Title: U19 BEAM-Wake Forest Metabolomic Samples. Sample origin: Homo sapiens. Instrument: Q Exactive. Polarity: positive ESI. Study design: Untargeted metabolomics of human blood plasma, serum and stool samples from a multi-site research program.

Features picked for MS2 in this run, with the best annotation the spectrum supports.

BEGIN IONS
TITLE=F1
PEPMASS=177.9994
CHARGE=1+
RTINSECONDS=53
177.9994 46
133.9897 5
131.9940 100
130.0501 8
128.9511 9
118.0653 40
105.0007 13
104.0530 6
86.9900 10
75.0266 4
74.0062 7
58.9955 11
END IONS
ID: C5H8NO2S2+; most likely C5H7NO2S2 as [M+H]+. No structure assigned. Class: Carboxylic acids and derivatives. Confidence 0.94.
Chance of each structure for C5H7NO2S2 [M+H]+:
- 0.16 CSC1=NC(C(=O)O)CS1 (in silico)
- 0.03 CN1C(=S)SCC1C(=O)O (in silico)
- 0.81 something else
Peak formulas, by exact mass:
- 177.9994 C5H8NO2S2+ precursor
- 131.9940 C4H6NS2+ (loss of CH2O2)
- 105.0007 C3H5O2S+ (loss of C2H3NS)
- 86.9900 C3H3OS+ (loss of C2H5NOS)
- 75.0266 C3H7S+
- 74.0062 C2H4NS+
- 58.9955 C2H3S+

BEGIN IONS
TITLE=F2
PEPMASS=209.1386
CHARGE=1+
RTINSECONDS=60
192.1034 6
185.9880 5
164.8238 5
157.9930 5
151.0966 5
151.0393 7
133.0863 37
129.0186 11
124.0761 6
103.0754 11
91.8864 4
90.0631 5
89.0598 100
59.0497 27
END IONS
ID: C9H21O5+; most likely C9H20O5 as [M+H]+. No structure assigned. Class: Organooxygen compounds. Confidence 0.96.
Chance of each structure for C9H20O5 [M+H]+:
- 0.16 2-[2-[2-(2-hydroxyethoxy)ethoxy]ethoxy]propan-1-ol, CC(CO)OCCOCCOCCO (in silico)
- 0.06 COCCOCCOCCOCCO
- 0.78 something else
Peak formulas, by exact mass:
- 151.0966 C6H15O4+ (loss of C3H6O)
- 133.0863 C6H13O3+ (loss of C3H8O2)
- 103.0754 C5H11O2+
- 89.0598 C4H9O2+
- 59.0497 C3H7O+

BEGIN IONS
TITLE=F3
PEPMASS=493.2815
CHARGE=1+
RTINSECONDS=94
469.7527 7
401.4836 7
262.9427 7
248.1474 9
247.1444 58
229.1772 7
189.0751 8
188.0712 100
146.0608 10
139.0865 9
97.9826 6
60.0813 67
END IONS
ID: Composition C28H37N4O4+; not identified further. Confidence 0.97.
Peak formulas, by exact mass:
- 247.1444 C14H19N2O2+
- 188.0712 C11H10NO2+
- 146.0608 C9H8NO+
- 139.0865 C7H11N2O+
- 60.0813 C3H10N+

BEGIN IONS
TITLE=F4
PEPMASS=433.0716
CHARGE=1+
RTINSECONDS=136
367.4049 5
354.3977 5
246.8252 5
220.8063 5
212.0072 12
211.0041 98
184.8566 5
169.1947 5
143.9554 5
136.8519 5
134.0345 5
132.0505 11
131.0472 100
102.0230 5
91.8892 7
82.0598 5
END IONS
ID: No confident match or formula.

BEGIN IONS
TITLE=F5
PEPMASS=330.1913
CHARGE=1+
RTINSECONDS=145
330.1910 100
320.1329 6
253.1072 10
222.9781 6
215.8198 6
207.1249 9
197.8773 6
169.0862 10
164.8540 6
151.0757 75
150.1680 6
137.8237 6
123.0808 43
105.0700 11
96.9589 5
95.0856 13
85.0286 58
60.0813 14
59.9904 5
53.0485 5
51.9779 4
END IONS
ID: Fragments are those of a acylcarnitine. Mass fits CAR 9:2;O2, C16H27NO6, as [M+H]+.
Peak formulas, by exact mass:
- 330.1910 C16H28NO6+ precursor
- 253.1072 C13H17O5+ (loss of C3H11NO)
- 207.1249 C12H17NO2+•
- 169.0862 C9H13O3+
- 151.0757 C9H11O2+
- 123.0808 C8H11O+
- 105.0700 C8H9+
- 95.0856 C7H11+
- 85.0286 C4H5O2+
- 60.0813 C3H10N+

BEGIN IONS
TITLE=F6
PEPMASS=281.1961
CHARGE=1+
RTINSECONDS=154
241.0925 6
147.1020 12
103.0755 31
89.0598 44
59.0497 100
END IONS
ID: Level 3: related to the [M+H]+ ion of PPG (5), CC(O)COC(C)COC(C)COC(C)COC(C)CO, with -C2H4 (-28.0313 Da). Likely C13H28O6, observed as [M+H]+. The scaffold is a hypothesis.
Peak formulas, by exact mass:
- 147.1020 C7H15O3+
- 89.0598 C4H9O2+
- 59.0497 C3H7O+

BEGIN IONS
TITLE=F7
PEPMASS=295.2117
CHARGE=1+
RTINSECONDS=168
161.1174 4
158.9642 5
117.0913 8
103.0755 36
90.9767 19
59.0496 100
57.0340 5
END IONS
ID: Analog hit: PPG (5) | CC(O)COC(C)COC(C)COC(C)COC(C)CO | [M+H]+ | delta -14.0157 | -CH2. That gives C14H30O6 ([M+H]+). Reads as one CH2 fewer (demethylated form or lower homolog). The scaffold is a hypothesis.
Peak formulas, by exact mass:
- 161.1174 C8H17O3+
- 117.0913 C6H13O2+
- 103.0755 C5H11O2+
- 59.0496 C3H7O+
- 57.0340 C3H5O+

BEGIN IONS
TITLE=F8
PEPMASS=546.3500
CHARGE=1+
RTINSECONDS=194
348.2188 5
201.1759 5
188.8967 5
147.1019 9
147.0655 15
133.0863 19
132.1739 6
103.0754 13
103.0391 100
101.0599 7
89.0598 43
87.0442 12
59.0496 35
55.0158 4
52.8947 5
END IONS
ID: C24H52NO12+; most likely C24H48O12 as [M+NH4]+. No structure assigned. Confidence 0.93.
Chance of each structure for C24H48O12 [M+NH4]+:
- 0.16 CC(C)(C)OC(=O)COCCOCCOCCOCCOCCOCCOCCOCCOCCO
- 0.05 COCCOCCOCCOCCOCCOCCOCCOCCOCCOCC(=O)OC(C)C (in silico)
- 0.79 something else
Peak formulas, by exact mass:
- 147.1019 C7H15O3+
- 147.0655 C6H11O4+
- 133.0863 C6H13O3+
- 103.0754 C5H11O2+
- 103.0391 C4H7O3+
- 101.0599 C5H9O2+
- 89.0598 C4H9O2+
- 87.0442 C4H7O2+
- 59.0496 C3H7O+

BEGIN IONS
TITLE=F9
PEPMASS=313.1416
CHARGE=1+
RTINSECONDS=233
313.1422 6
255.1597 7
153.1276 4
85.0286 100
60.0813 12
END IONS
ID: C14H26KO5+; most likely C14H26O5 as [M+K]+. No structure assigned. This ion alone may not settle the call. Confidence 0.90.
Peak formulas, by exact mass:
- 313.1422 C14H26KO5+ precursor
- 255.1597 C14H23O4+ (loss of H3KO)
- 153.1276 C10H17O+
- 85.0286 C4H5O2+

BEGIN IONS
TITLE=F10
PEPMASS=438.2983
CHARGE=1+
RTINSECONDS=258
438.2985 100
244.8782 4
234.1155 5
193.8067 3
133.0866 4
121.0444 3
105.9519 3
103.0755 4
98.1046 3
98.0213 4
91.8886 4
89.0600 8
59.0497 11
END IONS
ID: Composition C26H41NNaO3+; not identified further. This ion alone may not settle the call. Confidence 0.98.
Peak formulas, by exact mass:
- 438.2985 C26H41NNaO3+ precursor
- 103.0755 C5H11O2+
- 98.0213 C2H5NNaO2+
- 59.0497 C3H7O+

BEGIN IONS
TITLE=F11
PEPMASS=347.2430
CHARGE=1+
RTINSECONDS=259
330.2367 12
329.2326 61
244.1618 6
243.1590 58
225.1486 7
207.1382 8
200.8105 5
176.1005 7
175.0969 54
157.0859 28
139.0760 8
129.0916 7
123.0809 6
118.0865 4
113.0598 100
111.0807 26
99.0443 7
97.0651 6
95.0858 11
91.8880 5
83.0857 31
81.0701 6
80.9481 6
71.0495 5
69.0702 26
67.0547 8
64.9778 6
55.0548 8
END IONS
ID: C18H35O6+; most likely C18H34O6 as [M+H]+. No structure assigned. Class: Fatty Acyls. Confidence 0.96.
Chance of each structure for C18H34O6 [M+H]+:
- 0.10 bis(5-hydroxypentyl) octanedioate, O=C(CCCCCCC(=O)OCCCCCO)OCCCCCO
- 0.09 bis(3-hydroxy-2,2-dimethylpropyl) octanedioate, CC(C)(CO)COC(=O)CCCCCCC(=O)OCC(C)(C)CO
- 0.81 something else
Peak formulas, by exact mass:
- 329.2326 C18H33O5+ (loss of H2O)
- 243.1590 C13H23O4+
- 175.0969 C8H15O4+
- 157.0859 C8H13O3+
- 139.0760 C8H11O2+
- 129.0916 C7H13O2+
- 123.0809 C8H11O+
- 113.0598 C6H9O2+
- 111.0807 C7H11O+
- 99.0443 C5H7O2+
- 97.0651 C6H9O+
- 95.0858 C7H11+
- 83.0857 C6H11+
- 81.0701 C6H9+
- 71.0495 C4H7O+
- 69.0702 C5H9+
- 67.0547 C5H7+
- 55.0548 C4H7+

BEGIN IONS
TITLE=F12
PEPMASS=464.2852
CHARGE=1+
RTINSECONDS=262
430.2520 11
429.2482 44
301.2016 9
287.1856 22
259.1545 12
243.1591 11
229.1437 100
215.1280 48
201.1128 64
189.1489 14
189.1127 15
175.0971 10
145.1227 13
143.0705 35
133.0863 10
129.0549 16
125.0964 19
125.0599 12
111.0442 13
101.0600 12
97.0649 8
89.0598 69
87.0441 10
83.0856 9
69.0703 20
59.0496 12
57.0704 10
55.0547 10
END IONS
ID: C22H42NO9+; most likely C22H38O9 as [M+NH4]+. No structure assigned. Confidence 0.92.
Peak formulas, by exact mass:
- 429.2482 C22H37O8+ (loss of H2O + NH3)
- 301.2016 C16H29O5+
- 287.1856 C15H27O5+
- 259.1545 C13H23O5+
- 243.1591 C13H23O4+
- 229.1437 C12H21O4+
- 215.1280 C11H19O4+
- 201.1128 C10H17O4+
- 189.1489 C10H21O3+
- 189.1127 C9H17O4+
- 175.0971 C8H15O4+
- 145.1227 C8H17O2+
- 143.0705 C7H11O3+
- 133.0863 C6H13O3+
- 129.0549 C6H9O3+
- 125.0964 C8H13O+
- 125.0599 C7H9O2+
- 111.0442 C6H7O2+
- 101.0600 C5H9O2+
- 97.0649 C6H9O+
- 89.0598 C4H9O2+
- 87.0441 C4H7O2+
- 83.0856 C6H11+
- 69.0703 C5H9+
- 59.0496 C3H7O+
- 57.0704 C4H9+
- 55.0547 C4H7+

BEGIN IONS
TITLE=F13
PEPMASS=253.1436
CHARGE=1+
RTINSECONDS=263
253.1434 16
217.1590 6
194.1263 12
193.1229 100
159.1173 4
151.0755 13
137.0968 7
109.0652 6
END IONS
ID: Composition C14H21O4+; not identified further. Confidence 0.99.
Peak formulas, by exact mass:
- 253.1434 C14H21O4+ precursor
- 193.1229 C12H17O2+ (loss of C2H4O2)
- 159.1173 C12H15+ (loss of C2H6O4)
- 151.0755 C9H11O2+
- 137.0968 C9H13O+
- 109.0652 C7H9O+

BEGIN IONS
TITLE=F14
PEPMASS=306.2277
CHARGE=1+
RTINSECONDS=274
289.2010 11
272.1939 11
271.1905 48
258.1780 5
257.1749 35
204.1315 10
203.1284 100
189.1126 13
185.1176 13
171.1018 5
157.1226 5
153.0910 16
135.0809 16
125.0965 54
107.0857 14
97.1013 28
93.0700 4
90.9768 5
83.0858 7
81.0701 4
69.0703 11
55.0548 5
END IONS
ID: C15H32NO5+; most likely C15H28O5 as [M+NH4]+. No structure assigned. Confidence 1.00.
Chance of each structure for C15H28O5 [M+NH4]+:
- 0.12 COC(=O)CCCCCCCC(=O)OCC(C)(C)CO (in silico)
- 0.09 neopentyl glycol sebacate, CC(C)(CO)COC(=O)CCCCCCCCC(=O)O
- 0.79 something else
Peak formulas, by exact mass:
- 289.2010 C15H29O5+ (loss of NH3)
- 271.1905 C15H27O4+ (loss of H2O + NH3)
- 257.1749 C14H25O4+ (loss of CH7NO)
- 203.1284 C10H19O4+
- 189.1126 C9H17O4+
- 157.1226 C9H17O2+
- 153.0910 C9H13O2+
- 135.0809 C9H11O+
- 125.0965 C8H13O+
- 107.0857 C8H11+
- 97.1013 C7H13+
- 93.0700 C7H9+
- 83.0858 C6H11+
- 81.0701 C6H9+
- 69.0703 C5H9+
- 55.0548 C4H7+

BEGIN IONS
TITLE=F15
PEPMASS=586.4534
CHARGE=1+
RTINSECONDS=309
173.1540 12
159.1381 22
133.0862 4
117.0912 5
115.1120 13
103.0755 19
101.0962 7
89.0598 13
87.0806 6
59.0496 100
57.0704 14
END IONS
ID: C29H64NO10+; most likely C29H60O10 as [M+NH4]+. No structure assigned. Class: Organooxygen compounds. Confidence 0.90.
Peak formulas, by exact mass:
- 173.1540 C10H21O2+
- 159.1381 C9H19O2+
- 133.0862 C6H13O3+
- 117.0912 C6H13O2+
- 115.1120 C7H15O+
- 103.0755 C5H11O2+
- 101.0962 C6H13O+
- 89.0598 C4H9O2+
- 87.0806 C5H11O+
- 59.0496 C3H7O+
- 57.0704 C4H9+

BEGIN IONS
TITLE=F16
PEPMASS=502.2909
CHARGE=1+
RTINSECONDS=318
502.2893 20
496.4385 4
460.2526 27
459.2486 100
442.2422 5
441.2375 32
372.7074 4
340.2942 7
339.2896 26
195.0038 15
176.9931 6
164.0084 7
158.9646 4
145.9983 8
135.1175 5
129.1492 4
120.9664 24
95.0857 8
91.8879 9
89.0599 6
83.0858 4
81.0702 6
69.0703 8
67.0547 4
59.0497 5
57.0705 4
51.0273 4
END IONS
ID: C23H46NNaO7P+; most likely C23H46NO7P as [M+Na]+. No structure assigned. Class: Glycerophospholipids. Confidence 0.96.
Peak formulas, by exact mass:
- 502.2893 C23H46NNaO7P+ precursor
- 459.2486 C21H41NaO7P+ (loss of C2H5N)
- 441.2375 C21H39NaO6P+ (loss of C2H7NO)
- 339.2896 C21H39O3+
- 195.0038 C3H9NaO6P+
- 176.9931 C3H7NaO5P+
- 164.0084 C2H8NNaO4P+
- 145.9983 C2H6NNaO3P+
- 135.1175 C10H15+
- 95.0857 C7H11+
- 89.0599 C4H9O2+
- 83.0858 C6H11+
- 81.0702 C6H9+
- 69.0703 C5H9+
- 67.0547 C5H7+
- 59.0497 C3H7O+
- 57.0705 C4H9+

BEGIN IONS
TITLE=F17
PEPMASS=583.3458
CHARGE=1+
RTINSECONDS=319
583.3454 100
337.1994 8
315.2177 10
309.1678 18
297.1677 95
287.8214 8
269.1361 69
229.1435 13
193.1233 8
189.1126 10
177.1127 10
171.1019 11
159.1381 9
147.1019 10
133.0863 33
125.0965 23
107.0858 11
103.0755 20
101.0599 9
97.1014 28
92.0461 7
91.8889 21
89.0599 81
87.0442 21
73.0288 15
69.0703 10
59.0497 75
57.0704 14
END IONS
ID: C29H52NaO10+; most likely C29H52O10 as [M+Na]+. No structure assigned. Confidence 0.91.
Peak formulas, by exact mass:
- 583.3454 C29H52NaO10+ precursor
- 337.1994 C17H30NaO5+
- 315.2177 C17H31O5+
- 309.1678 C15H26NaO5+
- 297.1677 C14H26NaO5+
- 269.1361 C12H22NaO5+
- 229.1435 C12H21O4+
- 193.1233 C12H17O2+
- 189.1126 C9H17O4+
- 177.1127 C8H17O4+
- 171.1019 C9H15O3+
- 159.1381 C9H19O2+
- 147.1019 C7H15O3+
- 133.0863 C6H13O3+
- 125.0965 C8H13O+
- 107.0858 C8H11+
- 103.0755 C5H11O2+
- 101.0599 C5H9O2+
- 97.1014 C7H13+
- 89.0599 C4H9O2+
- 87.0442 C4H7O2+
- 73.0288 C3H5O2+
- 69.0703 C5H9+
- 59.0497 C3H7O+
- 57.0704 C4H9+

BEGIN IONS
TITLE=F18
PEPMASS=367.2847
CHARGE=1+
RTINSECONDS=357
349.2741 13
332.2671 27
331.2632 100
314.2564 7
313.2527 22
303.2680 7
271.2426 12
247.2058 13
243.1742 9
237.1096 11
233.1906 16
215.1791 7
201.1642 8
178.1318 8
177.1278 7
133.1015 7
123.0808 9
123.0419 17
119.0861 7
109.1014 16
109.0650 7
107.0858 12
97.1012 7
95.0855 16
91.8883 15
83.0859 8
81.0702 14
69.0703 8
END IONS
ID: Composition C22H39O4+; not identified further. Confidence 0.99.
Peak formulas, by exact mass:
- 349.2741 C22H37O3+ (loss of H2O)
- 331.2632 C22H35O2+ (loss of 2 H2O)
- 313.2527 C22H33O+ (loss of 3 H2O)
- 303.2680 C21H35O+ (loss of CH2O2 + H2O)
- 271.2426 C20H31+ (loss of C2H8O4)
- 247.2058 C17H27O+
- 233.1906 C16H25O+
- 201.1642 C15H21+
- 177.1278 C12H17O+
- 133.1015 C10H13+
- 123.0808 C8H11O+
- 119.0861 C9H11+
- 109.1014 C8H13+
- 109.0650 C7H9O+
- 107.0858 C8H11+
- 97.1012 C7H13+
- 95.0855 C7H11+
- 83.0859 C6H11+
- 81.0702 C6H9+
- 69.0703 C5H9+

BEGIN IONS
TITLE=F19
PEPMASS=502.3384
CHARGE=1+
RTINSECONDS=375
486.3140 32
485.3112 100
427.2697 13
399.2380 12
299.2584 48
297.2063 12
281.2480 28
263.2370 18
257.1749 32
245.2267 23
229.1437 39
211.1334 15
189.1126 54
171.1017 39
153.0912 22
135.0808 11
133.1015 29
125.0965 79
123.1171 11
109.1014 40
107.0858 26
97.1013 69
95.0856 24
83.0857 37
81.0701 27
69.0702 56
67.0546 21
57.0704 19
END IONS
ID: C26H48NO8+; most likely C26H44O8 as [M+NH4]+. No structure assigned. Confidence 0.89.
Peak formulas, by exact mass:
- 485.3112 C26H45O8+ (loss of NH3)
- 427.2697 C23H39O7+ (loss of C3H9NO)
- 399.2380 C21H35O7+
- 299.2584 C18H35O3+
- 297.2063 C17H29O4+
- 281.2480 C18H33O2+
- 263.2370 C18H31O+
- 257.1749 C14H25O4+
- 245.2267 C18H29+
- 229.1437 C12H21O4+
- 211.1334 C12H19O3+
- 189.1126 C9H17O4+
- 171.1017 C9H15O3+
- 153.0912 C9H13O2+
- 135.0808 C9H11O+
- 133.1015 C10H13+
- 125.0965 C8H13O+
- 123.1171 C9H15+
- 109.1014 C8H13+
- 107.0858 C8H11+
- 97.1013 C7H13+
- 95.0856 C7H11+
- 83.0857 C6H11+
- 81.0701 C6H9+
- 69.0702 C5H9+
- 67.0546 C5H7+
- 57.0704 C4H9+

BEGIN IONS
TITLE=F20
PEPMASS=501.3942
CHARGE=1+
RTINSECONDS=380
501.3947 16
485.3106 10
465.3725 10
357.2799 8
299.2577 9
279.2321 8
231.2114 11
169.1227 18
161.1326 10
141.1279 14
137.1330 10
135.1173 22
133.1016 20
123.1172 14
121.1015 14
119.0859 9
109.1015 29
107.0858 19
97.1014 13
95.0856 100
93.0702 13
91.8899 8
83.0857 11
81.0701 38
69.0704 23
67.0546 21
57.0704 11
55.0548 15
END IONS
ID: Composition C32H53O4+; not identified further. Confidence 0.97.
Peak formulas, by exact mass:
- 501.3947 C32H53O4+ precursor
- 465.3725 C32H49O2+ (loss of 2 H2O)
- 357.2799 C24H37O2+
- 299.2577 C18H35O3+
- 279.2321 C18H31O2+
- 231.2114 C17H27+
- 169.1227 C10H17O2+
- 161.1326 C12H17+
- 141.1279 C9H17O+
- 137.1330 C10H17+
- 135.1173 C10H15+
- 133.1016 C10H13+
- 123.1172 C9H15+
- 121.1015 C9H13+
- 119.0859 C9H11+
- 109.1015 C8H13+
- 107.0858 C8H11+
- 97.1014 C7H13+
- 95.0856 C7H11+
- 93.0702 C7H9+
- 83.0857 C6H11+
- 81.0701 C6H9+
- 69.0704 C5H9+
- 67.0546 C5H7+
- 57.0704 C4H9+
- 55.0548 C4H7+
